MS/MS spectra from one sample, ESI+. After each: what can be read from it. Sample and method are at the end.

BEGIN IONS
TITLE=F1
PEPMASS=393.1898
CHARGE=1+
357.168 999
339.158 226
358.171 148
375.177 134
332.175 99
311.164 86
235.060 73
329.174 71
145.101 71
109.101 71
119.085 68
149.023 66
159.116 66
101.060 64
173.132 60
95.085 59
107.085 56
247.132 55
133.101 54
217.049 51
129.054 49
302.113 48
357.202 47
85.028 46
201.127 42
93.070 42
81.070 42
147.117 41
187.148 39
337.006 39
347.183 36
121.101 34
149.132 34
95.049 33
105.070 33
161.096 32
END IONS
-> C21H29O7+; most likely C21H28O7 as [M+H]+. No structure assigned. RT = 298 s

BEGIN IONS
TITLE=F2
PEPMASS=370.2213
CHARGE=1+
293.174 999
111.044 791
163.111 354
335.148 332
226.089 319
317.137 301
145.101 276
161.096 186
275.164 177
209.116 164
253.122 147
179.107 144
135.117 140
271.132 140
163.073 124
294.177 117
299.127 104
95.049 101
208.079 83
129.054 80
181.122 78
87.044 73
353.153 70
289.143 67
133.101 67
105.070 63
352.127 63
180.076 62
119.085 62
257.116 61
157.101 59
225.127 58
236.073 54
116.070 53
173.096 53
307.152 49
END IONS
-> Fragment formulas: 293.174 C17H25O4+, 163.111 C11H15O+, 111.044 C6H7O2+. C19H32NO6+; most likely C19H28O6 as [M+NH4]+. No structure assigned. RT = 251 s

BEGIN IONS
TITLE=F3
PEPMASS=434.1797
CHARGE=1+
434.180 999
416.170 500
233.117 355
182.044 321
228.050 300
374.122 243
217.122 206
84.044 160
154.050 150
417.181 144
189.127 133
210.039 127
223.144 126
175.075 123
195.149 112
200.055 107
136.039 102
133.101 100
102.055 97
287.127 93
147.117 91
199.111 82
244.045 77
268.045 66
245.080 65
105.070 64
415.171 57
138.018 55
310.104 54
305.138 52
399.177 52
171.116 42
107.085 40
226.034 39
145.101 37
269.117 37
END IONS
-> Assigned ions: 416.170 C22H26NO7+, 233.117 C14H17O3+, 182.044 C8H8NO4+. Composition C22H28NO8+; not identified further. RT = 209 s

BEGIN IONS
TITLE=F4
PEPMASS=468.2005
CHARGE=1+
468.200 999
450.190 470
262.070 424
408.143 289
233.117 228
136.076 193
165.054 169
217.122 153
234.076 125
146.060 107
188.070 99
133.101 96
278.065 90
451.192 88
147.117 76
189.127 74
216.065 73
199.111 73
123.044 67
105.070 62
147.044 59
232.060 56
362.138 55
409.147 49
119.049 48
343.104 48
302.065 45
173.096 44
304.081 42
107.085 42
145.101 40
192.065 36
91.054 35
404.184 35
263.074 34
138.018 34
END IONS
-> Composition C26H30NO7+; not identified further. RT = 246 s

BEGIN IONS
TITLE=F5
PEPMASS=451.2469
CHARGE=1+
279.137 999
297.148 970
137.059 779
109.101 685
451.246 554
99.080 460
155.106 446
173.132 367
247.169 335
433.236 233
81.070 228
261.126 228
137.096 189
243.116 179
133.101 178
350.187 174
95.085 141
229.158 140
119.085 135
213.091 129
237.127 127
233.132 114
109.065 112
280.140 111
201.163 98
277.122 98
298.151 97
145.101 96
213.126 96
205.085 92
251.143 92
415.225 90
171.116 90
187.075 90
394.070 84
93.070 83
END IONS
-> Composition C28H35O5+; not identified further. RT = 319 s

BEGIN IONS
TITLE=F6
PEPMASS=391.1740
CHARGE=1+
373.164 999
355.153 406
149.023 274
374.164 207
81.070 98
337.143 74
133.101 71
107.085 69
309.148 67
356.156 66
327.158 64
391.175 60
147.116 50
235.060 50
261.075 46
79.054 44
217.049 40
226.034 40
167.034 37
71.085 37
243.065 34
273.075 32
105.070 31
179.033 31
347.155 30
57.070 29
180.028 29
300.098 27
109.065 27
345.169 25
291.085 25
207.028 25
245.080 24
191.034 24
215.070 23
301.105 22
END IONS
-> Peaks explained: 373.164 C21H25O6+, 355.153 C21H23O5+, 337.143 C21H21O4+, 149.023 C8H5O3+, 133.101 C10H13+, 81.070 C6H9+. C21H27O7+; most likely C21H26O7 as [M+H]+. No structure assigned. RT = 209 s

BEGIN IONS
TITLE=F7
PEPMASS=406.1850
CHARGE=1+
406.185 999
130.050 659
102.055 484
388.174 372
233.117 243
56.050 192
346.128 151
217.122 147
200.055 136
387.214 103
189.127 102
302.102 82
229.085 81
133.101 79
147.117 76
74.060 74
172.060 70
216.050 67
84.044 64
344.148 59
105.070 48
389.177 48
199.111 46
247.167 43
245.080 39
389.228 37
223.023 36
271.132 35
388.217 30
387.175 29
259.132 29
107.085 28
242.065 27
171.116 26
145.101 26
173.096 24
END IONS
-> C21H28NO7+; most likely C21H27NO7 as [M+H]+. No structure assigned. RT = 211 s

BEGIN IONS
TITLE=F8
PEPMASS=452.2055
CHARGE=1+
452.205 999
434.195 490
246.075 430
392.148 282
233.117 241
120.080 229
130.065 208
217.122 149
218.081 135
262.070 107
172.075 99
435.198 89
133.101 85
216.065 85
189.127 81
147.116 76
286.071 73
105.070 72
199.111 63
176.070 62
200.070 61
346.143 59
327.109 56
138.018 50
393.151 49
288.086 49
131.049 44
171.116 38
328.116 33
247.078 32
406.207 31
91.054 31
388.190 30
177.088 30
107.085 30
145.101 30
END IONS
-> Composition C26H30NO6+; not identified further. RT = 281 s

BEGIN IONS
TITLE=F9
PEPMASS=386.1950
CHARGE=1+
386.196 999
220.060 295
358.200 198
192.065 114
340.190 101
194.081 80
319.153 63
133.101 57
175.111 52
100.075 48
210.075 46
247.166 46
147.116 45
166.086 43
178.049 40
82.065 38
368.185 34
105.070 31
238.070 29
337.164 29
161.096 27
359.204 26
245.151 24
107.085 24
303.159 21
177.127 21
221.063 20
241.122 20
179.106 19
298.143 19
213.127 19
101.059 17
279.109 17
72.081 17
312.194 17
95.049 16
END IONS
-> Composition C22H28NO5+; not identified further. RT = 263 s

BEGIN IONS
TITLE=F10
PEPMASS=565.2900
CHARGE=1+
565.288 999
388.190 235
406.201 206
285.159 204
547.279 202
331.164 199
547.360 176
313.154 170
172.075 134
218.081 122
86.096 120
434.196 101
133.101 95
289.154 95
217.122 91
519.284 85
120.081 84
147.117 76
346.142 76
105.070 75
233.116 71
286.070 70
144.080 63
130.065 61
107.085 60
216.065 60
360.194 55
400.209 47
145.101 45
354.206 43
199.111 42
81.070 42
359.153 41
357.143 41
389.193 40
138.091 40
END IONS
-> Composition C32H41N2O7+; not identified further. RT = 316 s

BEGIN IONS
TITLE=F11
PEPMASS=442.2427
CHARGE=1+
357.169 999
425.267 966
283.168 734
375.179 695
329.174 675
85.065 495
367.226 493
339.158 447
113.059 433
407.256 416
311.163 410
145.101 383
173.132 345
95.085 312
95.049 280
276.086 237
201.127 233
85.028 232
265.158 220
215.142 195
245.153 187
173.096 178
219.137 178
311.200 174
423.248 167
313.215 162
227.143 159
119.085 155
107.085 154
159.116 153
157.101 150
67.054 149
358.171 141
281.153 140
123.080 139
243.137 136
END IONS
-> Peaks explained: 357.169 C21H25O5+, 283.168 C19H23O2+. C22H36NO8+; most likely C22H32O8 as [M+NH4]+. No structure assigned. RT = 294 s.
Possible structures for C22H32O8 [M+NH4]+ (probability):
  0.21 Phoxalone, COC1C(O)C(O)C2OC1(O)CCC(=O)OC(c1ccccc1)C(O)C(C)CC2C
  0.79 not listed

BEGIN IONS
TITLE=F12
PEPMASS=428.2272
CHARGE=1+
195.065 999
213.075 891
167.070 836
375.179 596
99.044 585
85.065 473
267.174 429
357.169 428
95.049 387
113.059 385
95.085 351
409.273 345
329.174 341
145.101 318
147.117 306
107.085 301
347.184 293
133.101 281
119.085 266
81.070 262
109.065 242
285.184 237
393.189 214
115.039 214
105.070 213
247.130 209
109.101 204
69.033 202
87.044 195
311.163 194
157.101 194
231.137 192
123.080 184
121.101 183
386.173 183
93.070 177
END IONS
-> C21H34NO8+; most likely C21H30O8 as [M+NH4]+. No structure assigned. RT = 260 s

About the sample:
Sample origin: Alternaria
MS platform: Q Exactive
Study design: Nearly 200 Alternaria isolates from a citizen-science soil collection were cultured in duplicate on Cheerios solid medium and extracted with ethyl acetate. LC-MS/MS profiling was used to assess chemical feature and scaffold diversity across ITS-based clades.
Material: fungal culture extract
Time: 3 weeks
Extract: ethyl acetate
Method: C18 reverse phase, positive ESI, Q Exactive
Project: Chemical and Genetic Fungal Diversity
Keywords: LCMS, ALTERNARIA
